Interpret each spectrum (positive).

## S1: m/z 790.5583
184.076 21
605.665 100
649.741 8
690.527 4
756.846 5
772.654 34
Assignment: No annotation. Retention time: 2103 s.

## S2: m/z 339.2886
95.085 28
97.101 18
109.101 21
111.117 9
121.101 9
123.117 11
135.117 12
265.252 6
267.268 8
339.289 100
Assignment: Composition C21H39O3+; not identified further. (p = 1.00). Retention time: 2419 s.
Peak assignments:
  339.289: C21H39O3+ precursor
  267.268: C18H35O+ (C3H4O2 lost)
  265.252: C18H33O+ (C3H6O2 lost)
  135.117: C10H15+
  123.117: C9H15+
  121.101: C9H13+
  111.117: C8H15+
  109.101: C8H13+
  97.101: C7H13+
  95.085: C7H11+

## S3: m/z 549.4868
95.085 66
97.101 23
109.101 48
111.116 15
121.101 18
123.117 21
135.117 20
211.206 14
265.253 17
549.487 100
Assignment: Composition C35H65O4+; not identified further. Likely class: Glycerolipids. (p = 0.99). Retention time: 2567 s.
Peak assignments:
  549.487: C35H65O4+ precursor
  265.253: C18H33O+
  211.206: C14H27O+
  135.117: C10H15+
  123.117: C9H15+
  121.101: C9H13+
  111.116: C8H15+
  109.101: C8H13+
  97.101: C7H13+
  95.085: C7H11+

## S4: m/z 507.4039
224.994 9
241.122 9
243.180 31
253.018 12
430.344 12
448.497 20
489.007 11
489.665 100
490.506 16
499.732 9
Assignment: No confident match or formula. Retention time: 2760 s.

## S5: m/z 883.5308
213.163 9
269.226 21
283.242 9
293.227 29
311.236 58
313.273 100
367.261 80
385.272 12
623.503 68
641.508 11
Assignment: Lipid PI 38:6 (C47H79O13P, [M+H]+); chains and positions are not fixed. (p = 0.96). Retention time: 2513 s.
Peak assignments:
  313.273: C19H37O3+
  311.236: C22H31O+
  293.227: C22H29+
  283.242: C21H31+
  269.226: C20H29+
  213.163: C16H21+

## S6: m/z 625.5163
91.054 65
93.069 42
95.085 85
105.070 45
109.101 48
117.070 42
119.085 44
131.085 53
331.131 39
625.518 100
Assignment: C41H69O4+; most likely C41H70O5 as [M+H-H2O]+. No structure assigned. Likely class: Glycerolipids. (p = 0.97). Retention time: 2575 s.
Peak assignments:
  625.518: C41H69O4+ precursor
  131.085: C10H11+
  119.085: C9H11+
  117.070: C9H9+
  109.101: C8H13+
  105.070: C8H9+
  95.085: C7H11+
  93.069: C7H9+
  91.054: C7H7+

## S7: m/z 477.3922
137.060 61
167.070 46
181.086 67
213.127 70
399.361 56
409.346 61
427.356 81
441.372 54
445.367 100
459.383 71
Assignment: Composition C30H53O4+; not identified further. (p = 1.00). Retention time: 2680 s.
Peak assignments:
  459.383: C30H51O3+ (H2O lost)
  445.367: C29H49O3+ (CH4O lost)
  441.372: C30H49O2+ (2 H2O lost)
  427.356: C29H47O2+ (CH6O2 lost)
  409.346: C29H45O+ (CH8O3 lost)
  399.361: C28H47O+ (C2H6O3 lost)
  213.127: C15H17O+
  181.086: C10H13O3+
  167.070: C9H11O3+
  137.060: C8H9O2+

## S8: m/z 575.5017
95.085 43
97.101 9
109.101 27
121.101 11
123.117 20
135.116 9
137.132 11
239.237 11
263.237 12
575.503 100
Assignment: Composition C37H67O4+; not identified further. Likely class: Glycerolipids. (p = 0.99). Retention time: 2758 s.
Peak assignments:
  575.503: C37H67O4+ precursor
  263.237: C18H31O+
  239.237: C16H31O+
  137.132: C10H17+
  135.116: C10H15+
  123.117: C9H15+
  121.101: C9H13+
  109.101: C8H13+
  97.101: C7H13+
  95.085: C7H11+

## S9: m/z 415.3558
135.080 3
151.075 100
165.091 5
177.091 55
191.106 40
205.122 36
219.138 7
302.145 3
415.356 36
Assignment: Composition C28H47O2+; not identified further. (p = 0.99). Retention time: 2488 s.
Peak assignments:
  415.356: C28H47O2+ precursor
  219.138: C14H19O2+
  205.122: C13H17O2+
  191.106: C12H15O2+
  177.091: C11H13O2+
  165.091: C10H13O2+
  151.075: C9H11O2+

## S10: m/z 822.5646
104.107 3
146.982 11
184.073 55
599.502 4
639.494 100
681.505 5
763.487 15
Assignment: Unassigned. Retention time: 2262 s.

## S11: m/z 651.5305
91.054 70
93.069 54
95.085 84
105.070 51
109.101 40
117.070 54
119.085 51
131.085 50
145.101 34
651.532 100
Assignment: C43H71O4+; most likely C43H72O5 as [M+H-H2O]+. No structure assigned. Likely class: Glycerolipids. (p = 0.94). Retention time: 2543 s.
Peak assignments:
  651.532: C43H71O4+ precursor
  145.101: C11H13+
  131.085: C10H11+
  119.085: C9H11+
  117.070: C9H9+
  109.101: C8H13+
  105.070: C8H9+
  95.085: C7H11+
  93.069: C7H9+
  91.054: C7H7+

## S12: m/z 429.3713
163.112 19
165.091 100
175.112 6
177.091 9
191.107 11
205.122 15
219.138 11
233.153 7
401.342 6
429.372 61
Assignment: Composition C29H49O2+; not identified further. Likely class: Prenol lipids. (p = 0.99). Retention time: 2821 s.
Peak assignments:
  429.372: C29H49O2+ precursor
  401.342: C27H45O2+ (C2H4 lost)
  233.153: C15H21O2+
  219.138: C14H19O2+
  205.122: C13H17O2+
  191.107: C12H15O2+
  177.091: C11H13O2+
  175.112: C12H15O+
  165.091: C10H13O2+
  163.112: C11H15O+

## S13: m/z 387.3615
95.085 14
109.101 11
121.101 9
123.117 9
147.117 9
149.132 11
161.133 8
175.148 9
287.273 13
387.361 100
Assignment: Composition C27H47O+; not identified further. Likely class: Steroids and steroid derivatives. (p = 1.00). Retention time: 2084 s.
Peak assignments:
  387.361: C27H47O+ precursor
  287.273: C21H35+
  175.148: C13H19+
  161.133: C12H17+
  149.132: C11H17+
  147.117: C11H15+
  123.117: C9H15+
  121.101: C9H13+
  109.101: C8H13+
  95.085: C7H11+

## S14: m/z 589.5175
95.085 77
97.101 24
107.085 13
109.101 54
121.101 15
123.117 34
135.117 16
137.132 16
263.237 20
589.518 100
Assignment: Composition C38H69O4+; not identified further. Likely class: Glycerolipids. (p = 1.00). Retention time: 2811 s.
Peak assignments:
  589.518: C38H69O4+ precursor
  263.237: C18H31O+
  137.132: C10H17+
  135.117: C10H15+
  123.117: C9H15+
  121.101: C9H13+
  109.101: C8H13+
  107.085: C8H11+
  97.101: C7H13+
  95.085: C7H11+

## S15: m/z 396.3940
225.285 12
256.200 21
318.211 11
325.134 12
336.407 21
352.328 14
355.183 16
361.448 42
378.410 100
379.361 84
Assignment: Unassigned. Retention time: 2237 s.

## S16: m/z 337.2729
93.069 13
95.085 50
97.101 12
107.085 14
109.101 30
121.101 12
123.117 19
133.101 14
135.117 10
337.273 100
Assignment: Composition C21H37O3+; not identified further. (p = 1.00). Retention time: 2454 s.
Peak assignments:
  337.273: C21H37O3+ precursor
  135.117: C10H15+
  133.101: C10H13+
  123.117: C9H15+
  121.101: C9H13+
  109.101: C8H13+
  107.085: C8H11+
  97.101: C7H13+
  95.085: C7H11+
  93.069: C7H9+

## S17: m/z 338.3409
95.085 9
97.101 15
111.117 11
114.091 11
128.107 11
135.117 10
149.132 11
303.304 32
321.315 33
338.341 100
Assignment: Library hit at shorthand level: FA 22:1 amide | C22H43NO | [M+H]+. Belongs to fatty acid amide. Retention time: 2351 s.
Peak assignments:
  338.341: C22H44NO+ precursor
  321.315: C22H41O+ (NH3 lost)
  303.304: C22H39+ (H2O + NH3 lost)
  149.132: C11H17+
  135.117: C10H15+
  128.107: C7H14NO+
  114.091: C6H12NO+
  111.117: C8H15+
  97.101: C7H13+

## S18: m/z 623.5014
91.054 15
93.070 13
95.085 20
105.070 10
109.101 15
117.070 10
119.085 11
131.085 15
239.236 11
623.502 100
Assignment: C41H67O4+; most likely C41H68O5 as [M+H-H2O]+. No structure assigned. Likely class: Glycerolipids. (p = 0.96). Retention time: 2583 s.
Peak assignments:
  623.502: C41H67O4+ precursor
  239.236: C16H31O+
  131.085: C10H11+
  119.085: C9H11+
  117.070: C9H9+
  109.101: C8H13+
  105.070: C8H9+
  95.085: C7H11+
  93.070: C7H9+
  91.054: C7H7+

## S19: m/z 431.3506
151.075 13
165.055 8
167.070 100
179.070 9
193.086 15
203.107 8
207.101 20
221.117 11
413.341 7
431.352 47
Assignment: Composition C28H47O3+; not identified further. (p = 0.99). Retention time: 2732 s.
Peak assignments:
  431.352: C28H47O3+ precursor
  413.341: C28H45O2+ (H2O lost)
  221.117: C13H17O3+
  207.101: C12H15O3+
  203.107: C13H15O2+
  193.086: C11H13O3+
  179.070: C10H11O3+
  167.070: C9H11O3+
  165.055: C9H9O3+
  151.075: C9H11O2+

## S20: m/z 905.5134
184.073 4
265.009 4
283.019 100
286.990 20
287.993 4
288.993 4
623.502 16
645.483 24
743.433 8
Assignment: Lipid PI 38:6 (C47H79O13P, [M+Na]+); chains and positions are not fixed. (p = 0.94). Retention time: 2527 s.
Peak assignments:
  283.019: C6H13NaO9P+
  265.009: C6H11NaO8P+

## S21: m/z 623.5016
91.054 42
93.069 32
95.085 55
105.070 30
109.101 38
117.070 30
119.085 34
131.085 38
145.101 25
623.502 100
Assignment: C41H67O4+; most likely C41H68O5 as [M+H-H2O]+. No structure assigned. Likely class: Glycerolipids. (p = 0.96). Retention time: 2520 s.
Peak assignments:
  623.502: C41H67O4+ precursor
  145.101: C11H13+
  131.085: C10H11+
  119.085: C9H11+
  117.070: C9H9+
  109.101: C8H13+
  105.070: C8H9+
  95.085: C7H11+
  93.069: C7H9+
  91.054: C7H7+

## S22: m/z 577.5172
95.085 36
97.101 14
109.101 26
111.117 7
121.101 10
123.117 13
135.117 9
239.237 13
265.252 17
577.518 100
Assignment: Composition C37H69O4+; not identified further. Likely class: Glycerolipids. (p = 1.00). Retention time: 2818 s.
Peak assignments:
  577.518: C37H69O4+ precursor
  265.252: C18H33O+
  239.237: C16H31O+
  135.117: C10H15+
  123.117: C9H15+
  121.101: C9H13+
  111.117: C8H15+
  109.101: C8H13+
  97.101: C7H13+
  95.085: C7H11+

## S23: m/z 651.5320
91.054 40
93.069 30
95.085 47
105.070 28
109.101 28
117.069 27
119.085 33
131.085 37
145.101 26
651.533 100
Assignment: C43H71O4+; most likely C43H72O5 as [M+H-H2O]+. No structure assigned. Likely class: Glycerolipids. (p = 0.95). Retention time: 2610 s.
Peak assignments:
  651.533: C43H71O4+ precursor
  145.101: C11H13+
  131.085: C10H11+
  119.085: C9H11+
  117.069: C9H9+
  109.101: C8H13+
  105.070: C8H9+
  95.085: C7H11+
  93.069: C7H9+
  91.054: C7H7+

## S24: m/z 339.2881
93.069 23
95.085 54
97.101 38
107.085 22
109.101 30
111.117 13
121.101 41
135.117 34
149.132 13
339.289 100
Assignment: Composition C21H39O3+; not identified further. (p = 1.00). Retention time: 2663 s.
Peak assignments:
  339.289: C21H39O3+ precursor
  149.132: C11H17+
  135.117: C10H15+
  121.101: C9H13+
  111.117: C8H15+
  109.101: C8H13+
  107.085: C8H11+
  97.101: C7H13+
  95.085: C7H11+
  93.069: C7H9+

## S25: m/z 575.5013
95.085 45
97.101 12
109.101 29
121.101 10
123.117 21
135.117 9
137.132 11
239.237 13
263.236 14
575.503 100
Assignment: Composition C37H67O4+; not identified further. Likely class: Glycerolipids. (p = 0.99). Retention time: 2690 s.
Peak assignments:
  575.503: C37H67O4+ precursor
  263.236: C18H31O+
  239.237: C16H31O+
  137.132: C10H17+
  135.117: C10H15+
  123.117: C9H15+
  121.101: C9H13+
  109.101: C8H13+
  97.101: C7H13+
  95.085: C7H11+

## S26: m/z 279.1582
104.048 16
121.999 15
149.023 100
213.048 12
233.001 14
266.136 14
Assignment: C16H23O4+; most likely C16H22O4 as [M+H]+. No structure assigned. Likely class: Benzene and substituted derivatives. (p = 0.92). Retention time: 2126 s.
Structure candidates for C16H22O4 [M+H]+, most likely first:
  0.21 Octyl hydrogen phthalate, CCCCCCCCOC(=O)c1ccccc1C(=O)O
  0.07 Diisobutyl phthalate, CC(C)COC(=O)c1ccccc1C(=O)OCC(C)C
  0.05 Dibutyl phthalate, CCCCOC(=O)c1ccccc1C(=O)OCCCC
  0.67 not listed
Peak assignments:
  149.023: C8H5O3+

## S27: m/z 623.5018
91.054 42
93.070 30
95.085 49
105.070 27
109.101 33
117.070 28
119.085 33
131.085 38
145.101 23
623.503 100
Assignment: Composition C41H67O4+; not identified further. Likely class: Glycerolipids. (p = 0.98). Retention time: 2457 s.
Peak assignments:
  623.503: C41H67O4+ precursor
  145.101: C11H13+
  131.085: C10H11+
  119.085: C9H11+
  117.070: C9H9+
  109.101: C8H13+
  105.070: C8H9+
  95.085: C7H11+
  93.070: C7H9+
  91.054: C7H7+

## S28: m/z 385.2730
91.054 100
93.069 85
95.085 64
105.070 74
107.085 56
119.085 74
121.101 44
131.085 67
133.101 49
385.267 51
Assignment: Composition C25H37O3+; not identified further. (p = 1.00). Retention time: 2059 s.
Peak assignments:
  133.101: C10H13+
  131.085: C10H11+
  121.101: C9H13+
  119.085: C9H11+
  107.085: C8H11+
  105.070: C8H9+
  95.085: C7H11+
  93.069: C7H9+
  91.054: C7H7+

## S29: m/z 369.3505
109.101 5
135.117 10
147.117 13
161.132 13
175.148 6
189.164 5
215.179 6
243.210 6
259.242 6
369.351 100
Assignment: Composition C27H45+; not identified further. Likely class: Steroids and steroid derivatives. (p = 1.00). Retention time: 2048 s.
Peak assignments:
  369.351: C27H45+ precursor
  259.242: C19H31+
  243.210: C18H27+
  215.179: C16H23+
  189.164: C14H21+
  175.148: C13H19+
  161.132: C12H17+
  147.117: C11H15+
  135.117: C10H15+
  109.101: C8H13+

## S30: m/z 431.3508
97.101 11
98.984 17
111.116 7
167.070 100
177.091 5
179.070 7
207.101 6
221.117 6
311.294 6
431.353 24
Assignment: Precursor ion composition C28H47O3+; no structure assigned. Retention time: 2472 s.
Peak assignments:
  431.353: C28H47O3+ precursor
  311.294: C20H39O2+
  221.117: C13H17O3+
  207.101: C12H15O3+
  179.070: C10H11O3+
  177.091: C11H13O2+
  167.070: C9H11O3+
  111.116: C8H15+
  97.101: C7H13+

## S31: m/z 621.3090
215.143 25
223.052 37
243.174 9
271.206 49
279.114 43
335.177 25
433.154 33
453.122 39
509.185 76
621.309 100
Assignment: C33H51O7P2+; most likely C33H50O7P2 as [M+H]+. No structure assigned. Likely class: Benzene and substituted derivatives. (p = 0.96). Retention time: 2255 s.
Structure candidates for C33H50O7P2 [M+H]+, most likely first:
  0.30 CC(C)(C)c1ccc(OP2OCC3(CO2)COP(=O)(Oc2ccc(C(C)(C)C)cc2C(C)(C)C)OC3)c(C(C)(C)C)c1
  0.04 CC(C)(C)c1ccc(OP2(=O)OCC3(CO2)COP(=O)(c2ccc(C(C)(C)C)cc2C(C)(C)C)OC3)c(C(C)(C)C)c1 (in silico)
  0.66 not listed
Peak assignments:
  621.309: C33H51O7P2+ precursor
  509.185: C25H35O7P2+
  453.122: C21H27O7P2+
  433.154: C19H31O7P2+
  335.177: C19H28O3P+
  279.114: C15H20O3P+
  271.206: C19H27O+
  243.174: C17H23O+
  223.052: C11H12O3P+
  215.143: C15H19O+

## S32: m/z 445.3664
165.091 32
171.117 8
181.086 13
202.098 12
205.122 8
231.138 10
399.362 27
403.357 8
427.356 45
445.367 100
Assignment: Composition C29H49O3+; not identified further. (p = 0.99). Retention time: 2806 s.
Peak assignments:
  445.367: C29H49O3+ precursor
  427.356: C29H47O2+ (H2O lost)
  403.357: C27H47O2+ (C2H2O lost)
  399.362: C28H47O+ (CH2O2 lost)
  231.138: C15H19O2+
  205.122: C13H17O2+
  202.098: C13H14O2+•
  181.086: C10H13O3+
  171.117: C13H15+
  165.091: C10H13O2+

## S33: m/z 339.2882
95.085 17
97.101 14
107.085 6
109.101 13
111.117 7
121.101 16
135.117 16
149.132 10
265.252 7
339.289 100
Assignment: Composition C21H39O3+; not identified further. (p = 1.00). Retention time: 2786 s.
Peak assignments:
  339.289: C21H39O3+ precursor
  265.252: C18H33O+ (C3H6O2 lost)
  149.132: C11H17+
  135.117: C10H15+
  121.101: C9H13+
  111.117: C8H15+
  109.101: C8H13+
  107.085: C8H11+
  97.101: C7H13+
  95.085: C7H11+

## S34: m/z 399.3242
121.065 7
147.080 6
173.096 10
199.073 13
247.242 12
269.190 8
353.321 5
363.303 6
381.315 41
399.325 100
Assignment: Composition C27H43O2+; not identified further. Likely class: Steroids and steroid derivatives. (p = 0.98). Retention time: 2075 s.
Structure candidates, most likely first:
  0.09 C=C1CC(O)C(=O)CC1=CC=C1CCCC2(C)C1CCC2C(C)CCCC(C)C as [M+H]+
  0.07 CC(C)CCCC(C)C1CCC2C3CCC45OC4C(=O)C=CC5(C)C3CCC12C as [M+H]+
  0.03 CC(C)CCCC(C)C1CCC2C3CC(=O)C4(O)CC(O)C(O)CC4(C)C3CCC12C as [M+H-2H2O]+
  0.81 not listed
Peak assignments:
  399.325: C27H43O2+ precursor
  381.315: C27H41O+ (H2O lost)
  363.303: C27H39+ (2 H2O lost)
  353.321: C26H41+ (CH2O2 lost)
  269.190: C19H25O+
  247.242: C18H31+
  173.096: C12H13O+
  147.080: C10H11O+
  121.065: C8H9O+

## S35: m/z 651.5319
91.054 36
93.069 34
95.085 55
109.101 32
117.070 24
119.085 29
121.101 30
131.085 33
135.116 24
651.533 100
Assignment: C43H71O4+; most likely C43H72O5 as [M+H-H2O]+. No structure assigned. Likely class: Glycerolipids. (p = 0.91). Retention time: 2682 s.
Peak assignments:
  651.533: C43H71O4+ precursor
  135.116: C10H15+
  131.085: C10H11+
  121.101: C9H13+
  119.085: C9H11+
  117.070: C9H9+
  109.101: C8H13+
  95.085: C7H11+
  93.069: C7H9+
  91.054: C7H7+

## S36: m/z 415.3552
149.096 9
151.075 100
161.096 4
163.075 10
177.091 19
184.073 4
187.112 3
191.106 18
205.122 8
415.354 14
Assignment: Composition C28H47O2+; not identified further. (p = 0.99). Retention time: 2410 s.
Peak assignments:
  415.354: C28H47O2+ precursor
  205.122: C13H17O2+
  191.106: C12H15O2+
  177.091: C11H13O2+
  163.075: C10H11O2+
  161.096: C11H13O+
  151.075: C9H11O2+
  149.096: C10H13O+

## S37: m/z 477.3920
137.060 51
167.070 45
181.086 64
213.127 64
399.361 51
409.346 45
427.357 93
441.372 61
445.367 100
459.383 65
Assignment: Composition C30H53O4+; not identified further. (p = 1.00). Retention time: 2792 s.
Peak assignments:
  459.383: C30H51O3+ (H2O lost)
  445.367: C29H49O3+ (CH4O lost)
  441.372: C30H49O2+ (2 H2O lost)
  427.357: C29H47O2+ (CH6O2 lost)
  409.346: C29H45O+ (CH8O3 lost)
  399.361: C28H47O+ (C2H6O3 lost)
  213.127: C15H17O+
  181.086: C10H13O3+
  167.070: C9H11O3+
  137.060: C8H9O2+

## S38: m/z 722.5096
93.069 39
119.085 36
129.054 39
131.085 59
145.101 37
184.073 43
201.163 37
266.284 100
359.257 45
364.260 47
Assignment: Composition C41H73NO7P+; not identified further. Likely class: Glycerophospholipids. (p = 1.00). Retention time: 2516 s.
Peak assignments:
  364.260: C18H39NO4P+
  359.257: C23H35O3+
  266.284: C18H36N+
  201.163: C15H21+
  184.073: C5H15NO4P+
  145.101: C11H13+
  131.085: C10H11+
  129.054: C6H9O3+
  119.085: C9H11+
  93.069: C7H9+

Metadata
Organism: Papio anubis
Instrument: LTQ Orbitrap Velos (Thermo Scientific)
Material: fetal cardiac tissue
Title: MetaboLights MTBLS426 - GNPS Sexual dimorphism in the fetal cardiac response to maternal nutrient restriction.
